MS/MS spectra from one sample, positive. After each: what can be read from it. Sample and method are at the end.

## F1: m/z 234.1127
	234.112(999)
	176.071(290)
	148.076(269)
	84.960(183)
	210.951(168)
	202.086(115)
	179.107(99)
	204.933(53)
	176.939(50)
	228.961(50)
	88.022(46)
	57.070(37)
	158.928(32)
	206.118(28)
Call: Ion formula C13H16NO3+; adduct and structure open. Retention time: 2.0 min.
Peak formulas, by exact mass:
- 57.070 = C4H9+
- 148.076 = C9H10NO+ (C4H6O2 lost)
- 176.071 = C10H10NO2+ (C3H6O lost)
- 179.107 = C11H15O2+ (C2HNO lost)
- 202.086 = C12H12NO2+ (CH4O lost)
- 206.118 = C12H16NO2+ (CO lost)
- 234.112 = precursor

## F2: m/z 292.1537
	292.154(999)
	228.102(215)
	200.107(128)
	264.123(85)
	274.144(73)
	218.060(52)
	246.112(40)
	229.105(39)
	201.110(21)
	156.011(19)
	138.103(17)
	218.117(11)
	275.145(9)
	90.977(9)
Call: Likely formula C16H21NO4 ([M+H]+, ion C16H22NO4+). Retention time: 2.7 min.
Peak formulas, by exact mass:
- 200.107 = C13H14NO+ (C3H8O3 lost)
- 218.117 = C13H16NO2+ (C3H6O2 lost)
- 228.102 = C14H14NO2+ (C2H8O2 lost)
- 246.112 = C14H16NO3+ (C2H6O lost)
- 264.123 = C14H18NO4+ (C2H4 lost)
- 274.144 = C16H20NO3+ (H2O lost)
- 292.154 = precursor

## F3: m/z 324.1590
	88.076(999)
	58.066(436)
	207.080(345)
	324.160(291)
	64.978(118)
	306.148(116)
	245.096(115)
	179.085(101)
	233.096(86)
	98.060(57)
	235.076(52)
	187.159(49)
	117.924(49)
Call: Likely formula C20H21NO3 ([M+H]+, ion C20H22NO3+). Retention time: 2.8 min.
Peak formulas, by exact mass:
- 58.066 = C3H8N+
- 88.076 = C4H10NO+
- 98.060 = C5H8NO+
- 179.085 = C14H11+
- 207.080 = C15H11O+
- 233.096 = C17H13O+ (C3H9NO2 lost)
- 235.076 = C16H11O2+ (C4H11NO lost)
- 245.096 = C18H13O+ (C2H9NO2 lost)
- 306.148 = C20H20NO2+ (H2O lost)
- 324.160 = precursor

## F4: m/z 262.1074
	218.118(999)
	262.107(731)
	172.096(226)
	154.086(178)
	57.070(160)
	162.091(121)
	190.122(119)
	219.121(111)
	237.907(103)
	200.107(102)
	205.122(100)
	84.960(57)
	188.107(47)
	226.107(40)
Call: Likely formula C14H15NO4 ([M+H]+, ion C14H16NO4+). Retention time: 0.4 min.
Structure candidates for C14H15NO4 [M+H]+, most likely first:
- 0.49 C=C1CCn2c1cc1c(c2=O)COC(=O)C1(O)CC
- 0.06 CCC1(C)C(=O)OCc2c1cc1n(c2=O)CCC1=O
- 0.45 something else
Peak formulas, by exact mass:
- 57.070 = C4H9+
- 154.086 = C8H12NO2+
- 162.091 = C10H12NO+
- 188.107 = C12H14NO+ (C2H2O3 lost)
- 190.122 = C12H16NO+ (C2O3 lost)
- 200.107 = C13H14NO+ (CH2O3 lost)
- 218.118 = C13H16NO2+ (CO2 lost)
- 262.107 = precursor

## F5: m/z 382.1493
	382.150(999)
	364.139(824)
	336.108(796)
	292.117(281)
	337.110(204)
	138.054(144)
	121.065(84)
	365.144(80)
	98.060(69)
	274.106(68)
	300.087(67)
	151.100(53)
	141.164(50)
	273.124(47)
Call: Likely formula C18H23NO8 ([M+H]+, ion C18H24NO8+). Retention time: 1.5 min.
Peak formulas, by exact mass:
- 98.060 = C5H8NO+
- 121.065 = C8H9O+
- 138.054 = C7H8NO2+
- 292.117 = C15H18NO5+ (C3H6O3 lost)
- 300.087 = C16H14NO5+ (C2H10O3 lost)
- 336.108 = C16H18NO7+ (C2H6O lost)
- 364.139 = C18H22NO7+ (H2O lost)
- 382.150 = precursor

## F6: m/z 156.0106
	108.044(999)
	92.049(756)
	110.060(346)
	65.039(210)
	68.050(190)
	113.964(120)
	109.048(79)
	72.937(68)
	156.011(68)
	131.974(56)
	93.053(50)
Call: Sulfanilic acid, Nc1ccc(S(=O)(=O)O)cc1; C6H7NO3S, [M+H-H2O]+. No standard was run. Retention time: 2.1 min.
Structure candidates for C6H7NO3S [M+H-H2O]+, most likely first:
- 0.98 Sulfanilic acid, Nc1ccc(S(=O)(=O)O)cc1
- 0.02 something else
Peak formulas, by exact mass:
- 65.039 = C5H5+ (CHNO2S lost)
- 68.050 = C4H6N+ (C2O2S lost)
- 92.049 = C6H6N+ (*c1ccc(N)cc1)
- 108.044 = C6H6NO+ (OS lost)
- 113.964 = C3NO2S+ (C3H6 lost)
- 156.011 = precursor

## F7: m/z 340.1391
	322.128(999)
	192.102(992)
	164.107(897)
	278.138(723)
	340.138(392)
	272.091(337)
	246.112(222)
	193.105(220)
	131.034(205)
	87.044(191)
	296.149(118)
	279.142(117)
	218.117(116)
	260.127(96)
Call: Ion formula probably C16H22NO7+. Retention time: 0.4 min.
Peak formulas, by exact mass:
- 87.044 = C4H7O2+
- 131.034 = C5H7O4+
- 164.107 = C10H14NO+
- 192.102 = C11H14NO2+
- 218.117 = C13H16NO2+
- 246.112 = C14H16NO3+ (C2H6O4 lost)
- 260.127 = C15H18NO3+ (CH4O4 lost)
- 272.091 = C15H14NO4+ (CH8O3 lost)
- 278.138 = C15H20NO4+ (CH2O3 lost)
- 296.149 = C15H22NO5+ (CO2 lost)
- 322.128 = C16H20NO6+ (H2O lost)
- 340.138 = precursor

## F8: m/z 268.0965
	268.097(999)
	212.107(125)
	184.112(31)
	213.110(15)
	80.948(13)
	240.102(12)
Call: Ion formula C16H14NO3+; adduct and structure open. Retention time: 4.8 min.
Structure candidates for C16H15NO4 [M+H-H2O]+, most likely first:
- 0.30 Coumarin 343, O=C(O)c1cc2cc3c4c(c2oc1=O)CCCN4CCC3
- 0.70 something else
Peak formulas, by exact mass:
- 184.112 = C13H14N+ (C3O3 lost)
- 212.107 = C14H14NO+ (C2O2 lost)
- 240.102 = C15H14NO2+ (CO lost)
- 268.097 = precursor

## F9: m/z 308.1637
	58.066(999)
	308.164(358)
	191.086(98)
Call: Ion formula C20H22NO2+; adduct and structure open. Retention time: 3.3 min.
Peak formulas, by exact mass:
- 58.066 = C3H8N+
- 191.086 = C15H11+
- 308.164 = precursor

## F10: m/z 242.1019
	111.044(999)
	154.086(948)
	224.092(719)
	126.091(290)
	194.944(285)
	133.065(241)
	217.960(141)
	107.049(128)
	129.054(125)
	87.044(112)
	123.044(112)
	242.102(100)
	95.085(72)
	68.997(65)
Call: Likely formula C11H15NO5 ([M+H]+, ion C11H16NO5+). Retention time: 0.9 min.
Peak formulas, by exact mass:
- 68.997 = C3HO2+
- 87.044 = C4H7O2+
- 95.085 = C7H11+
- 107.049 = C7H7O+
- 111.044 = C6H7O2+
- 123.044 = C7H7O2+
- 126.091 = C7H12NO+
- 129.054 = C6H9O3+
- 133.065 = C9H9O+
- 154.086 = C8H12NO2+ (C3H4O3 lost)
- 224.092 = C11H14NO4+ (H2O lost)
- 242.102 = precursor

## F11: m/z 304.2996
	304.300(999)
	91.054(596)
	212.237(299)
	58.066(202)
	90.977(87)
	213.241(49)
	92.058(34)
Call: Ion formula C21H38N+; adduct and structure open. Retention time: 5.1 min.
Peak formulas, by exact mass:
- 58.066 = C3H8N+
- 91.054 = C7H7+
- 212.237 = C14H30N+ (C7H8 lost)
- 304.300 = precursor

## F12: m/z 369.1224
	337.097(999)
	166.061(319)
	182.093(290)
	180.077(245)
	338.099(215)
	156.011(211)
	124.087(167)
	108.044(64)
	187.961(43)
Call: Likely formula C15H20N4O5S ([M+H]+, ion C15H21N4O5S+). Class: Benzene and substituted derivatives. Retention time: 4.2 min.
Peak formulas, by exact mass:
- 108.044 = C6H6NO+
- 124.087 = C6H10N3+
- 156.011 = C6H6NO2S+
- 166.061 = C7H8N3O2+
- 180.077 = C8H10N3O2+
- 182.093 = C8H12N3O2+
- 337.097 = C14H17N4O4S+ (CH4O lost)

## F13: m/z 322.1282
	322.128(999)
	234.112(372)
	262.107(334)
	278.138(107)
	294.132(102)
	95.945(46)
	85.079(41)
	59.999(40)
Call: Likely formula C16H19NO6 ([M+H]+, ion C16H20NO6+). Retention time: 0.5 min.
Peak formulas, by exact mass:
- 234.112 = C13H16NO3+ (C3H4O3 lost)
- 262.107 = C14H16NO4+ (C2H4O2 lost)
- 278.138 = C15H20NO4+ (CO2 lost)
- 322.128 = precursor

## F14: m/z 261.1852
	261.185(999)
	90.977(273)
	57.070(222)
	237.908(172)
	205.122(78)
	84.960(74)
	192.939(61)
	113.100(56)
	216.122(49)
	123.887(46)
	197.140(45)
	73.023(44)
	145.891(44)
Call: Unassigned. Retention time: 1.8 min.

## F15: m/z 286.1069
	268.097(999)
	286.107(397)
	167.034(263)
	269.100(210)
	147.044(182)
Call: Ion formula C16H16NO4+; adduct and structure open. Retention time: 4.2 min.
Peak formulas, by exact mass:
- 147.044 = C9H7O2+
- 167.034 = C8H7O4+
- 268.097 = C16H14NO3+ (H2O lost)
- 286.107 = precursor

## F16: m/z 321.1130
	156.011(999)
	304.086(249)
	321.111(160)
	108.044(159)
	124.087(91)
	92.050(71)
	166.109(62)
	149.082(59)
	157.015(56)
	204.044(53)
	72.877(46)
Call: Likely formula C13H16N6O2S ([M+H]+, ion C13H17N6O2S+). Retention time: 3.0 min.
Structure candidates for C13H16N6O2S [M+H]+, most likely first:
- 0.23 Cc1cc(C)nc(NC(N)=NS(=O)(=O)c2ccc(N)cc2)n1 (in silico)
- 0.77 something else
Peak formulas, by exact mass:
- 92.050 = C6H6N+
- 108.044 = C6H6NO+
- 124.087 = C6H10N3+
- 149.082 = C7H9N4+
- 156.011 = C6H6NO2S+
- 166.109 = C7H12N5+
- 304.086 = C13H14N5O2S+ (NH3 lost)
- 321.111 = precursor

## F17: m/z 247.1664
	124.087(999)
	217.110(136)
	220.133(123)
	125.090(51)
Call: Ion formula C12H19N6+; adduct and structure open. Retention time: 2.8 min.
Peak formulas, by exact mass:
- 124.087 = C6H10N3+

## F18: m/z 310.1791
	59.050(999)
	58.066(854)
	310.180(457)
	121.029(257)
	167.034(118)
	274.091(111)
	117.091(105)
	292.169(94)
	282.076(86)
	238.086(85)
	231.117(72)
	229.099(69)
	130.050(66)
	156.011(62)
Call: Ion formula C20H24NO2+; adduct and structure open. Retention time: 2.9 min.
Peak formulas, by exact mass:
- 58.066 = C3H8N+
- 59.050 = C3H7O+
- 117.091 = C6H13O2+
- 121.029 = C7H5O2+
- 231.117 = C18H15+ (C2H9NO2 lost)
- 238.086 = C15H12NO2+ (C5H12 lost)
- 292.169 = C20H22NO+ (H2O lost)
- 310.180 = precursor

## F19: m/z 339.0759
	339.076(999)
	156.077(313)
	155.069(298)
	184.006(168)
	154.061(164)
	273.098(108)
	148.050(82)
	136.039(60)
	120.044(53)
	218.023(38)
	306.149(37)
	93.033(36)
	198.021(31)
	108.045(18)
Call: Likely formula C13H14N4O5S ([M+H]+, ion C13H15N4O5S+). Class: Benzene and substituted derivatives. Retention time: 3.0 min.
Structure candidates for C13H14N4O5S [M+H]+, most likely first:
- 0.49 COc1cc(NS(=O)(=O)c2ccc(NC=O)cc2)nc(OC)n1
- 0.06 COc1cc(OC)nc(NS(=O)(=O)c2ccc(NC=O)cc2)n1 (in silico)
- 0.45 something else
Peak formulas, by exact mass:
- 93.033 = C6H5O+
- 108.045 = C6H6NO+
- 120.044 = C7H6NO+
- 136.039 = C7H6NO2+
- 148.050 = C7H6N3O+
- 154.061 = C6H8N3O2+
- 155.069 = C6H9N3O2+•
- 156.077 = C6H10N3O2+
- 184.006 = C7H6NO3S+
- 198.021 = C8H8NO3S+
- 218.023 = C6H8N3O4S+
- 273.098 = C13H13N4O3+ (H2O2S lost)
- 339.076 = precursor

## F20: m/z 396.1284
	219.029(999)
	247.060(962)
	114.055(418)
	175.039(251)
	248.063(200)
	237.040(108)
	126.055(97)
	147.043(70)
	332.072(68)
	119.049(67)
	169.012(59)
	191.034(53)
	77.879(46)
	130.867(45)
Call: Ion formula probably C18H22NO9+. This ion alone may not settle the call. Retention time: 1.9 min.
Peak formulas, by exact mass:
- 114.055 = C5H8NO2+
- 119.049 = C8H7O+
- 126.055 = C6H8NO2+
- 147.043 = C9H7O2+
- 169.012 = C7H5O5+
- 175.039 = C10H7O3+
- 191.034 = C10H7O4+
- 219.029 = C11H7O5+
- 237.040 = C11H9O6+
- 247.060 = C13H11O5+

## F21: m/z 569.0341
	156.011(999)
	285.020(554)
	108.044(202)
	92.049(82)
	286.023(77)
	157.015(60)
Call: Ion formula C20H19Cl2N8O4S2+; adduct and structure open. Retention time: 2.4 min.
Peak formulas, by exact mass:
- 92.049 = C6H6N+
- 108.044 = C6H6NO+

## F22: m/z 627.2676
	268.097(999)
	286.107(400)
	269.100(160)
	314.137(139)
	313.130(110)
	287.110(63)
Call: Ion formula C36H39N2O8+; adduct and structure open. Class: Coumarins and derivatives. Retention time: 4.7 min.
Structure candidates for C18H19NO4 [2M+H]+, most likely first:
- 0.30 Coumarin 314, CCOC(=O)c1cc2cc3c4c(c2oc1=O)CCCN4CCC3
- 0.70 something else
Peak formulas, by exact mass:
- 268.097 = C16H14NO3+
- 286.107 = C16H16NO4+
- 313.130 = C18H19NO4+•
- 314.137 = C15H22O7+•

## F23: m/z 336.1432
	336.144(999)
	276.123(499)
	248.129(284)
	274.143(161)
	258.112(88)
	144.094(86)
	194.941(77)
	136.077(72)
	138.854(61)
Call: Ion formula C17H22NO6+; adduct and structure open. Retention time: 1.6 min.
Peak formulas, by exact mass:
- 144.094 = C11H12+•
- 248.129 = C14H18NO3+ (C3H4O3 lost)
- 258.112 = C15H16NO3+ (C2H6O3 lost)
- 274.143 = C16H20NO3+ (CH2O3 lost)
- 276.123 = C15H18NO4+ (C2H4O2 lost)
- 336.144 = precursor

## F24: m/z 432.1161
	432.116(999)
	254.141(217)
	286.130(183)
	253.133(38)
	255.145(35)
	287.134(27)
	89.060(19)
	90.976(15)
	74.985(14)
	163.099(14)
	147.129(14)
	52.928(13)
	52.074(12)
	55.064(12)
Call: No confident match or formula. Retention time: 2.5 min.

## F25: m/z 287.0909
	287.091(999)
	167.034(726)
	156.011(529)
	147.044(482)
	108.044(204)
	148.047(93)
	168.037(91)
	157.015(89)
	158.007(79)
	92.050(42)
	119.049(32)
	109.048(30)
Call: Likely formula C16H14O5 ([M+H]+, ion C16H15O5+). Retention time: 2.6 min.
Structure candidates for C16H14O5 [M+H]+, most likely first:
- 0.32 Sakuranetin, COc1cc(O)c2c(c1)OC(c1ccc(O)cc1)CC2=O
- 0.68 something else
Peak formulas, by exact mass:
- 119.049 = C8H7O+
- 147.044 = C9H7O2+
- 167.034 = C8H7O4+
- 287.091 = precursor

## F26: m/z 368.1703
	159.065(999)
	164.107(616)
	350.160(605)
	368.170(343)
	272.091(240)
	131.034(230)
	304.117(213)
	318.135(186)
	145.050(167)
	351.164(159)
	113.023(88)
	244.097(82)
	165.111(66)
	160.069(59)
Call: Likely formula C18H25NO7 ([M+H]+, ion C18H26NO7+). Retention time: 1.9 min.
Peak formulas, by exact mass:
- 113.023 = C5H5O3+
- 131.034 = C5H7O4+
- 145.050 = C6H9O4+
- 159.065 = C7H11O4+
- 164.107 = C10H14NO+
- 272.091 = C15H14NO4+ (C3H12O3 lost)
- 304.117 = C16H18NO5+ (C2H8O2 lost)
- 318.135 = C17H20NO5+ (CH6O2 lost)
- 350.160 = C18H24NO6+ (H2O lost)
- 368.170 = precursor

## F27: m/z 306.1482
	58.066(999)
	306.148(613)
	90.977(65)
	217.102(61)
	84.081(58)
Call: Ion formula probably C20H20NO2+. Retention time: 2.9 min.
Peak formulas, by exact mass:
- 58.066 = C3H8N+
- 84.081 = C5H10N+
- 217.102 = C17H13+ (C3H7NO2 lost)
- 306.148 = precursor

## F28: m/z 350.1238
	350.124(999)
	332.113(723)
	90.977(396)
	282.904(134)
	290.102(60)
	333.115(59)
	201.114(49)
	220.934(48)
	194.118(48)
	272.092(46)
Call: No annotation. Retention time: 2.8 min.

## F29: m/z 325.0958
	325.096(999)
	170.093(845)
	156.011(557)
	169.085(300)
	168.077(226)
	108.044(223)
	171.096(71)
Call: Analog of Sulfametomidine (COc1cc(NS(=O)(=O)c2ccc(N)cc2)nc(C)n1); mass difference +30.0106, +CH2O. Likely C13H16N4O4S, observed as [M+H]+. The link is tentative. Retention time: 4.0 min.
Peak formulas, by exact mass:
- 108.044 = C6H6NO+
- 156.011 = C6H6NO2S+
- 168.077 = C7H10N3O2+
- 169.085 = C7H11N3O2+•
- 170.093 = C7H12N3O2+
- 325.096 = precursor

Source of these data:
Source: Mus musculus
MS platform: Q Exactive
Preparation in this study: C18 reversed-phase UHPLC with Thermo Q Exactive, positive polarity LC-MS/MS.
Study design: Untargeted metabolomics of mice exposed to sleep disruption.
Run type: standard
Strain: C57BL/6N
Material: standard mix
Method: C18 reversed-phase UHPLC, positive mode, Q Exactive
Study: ONR MouseStudy
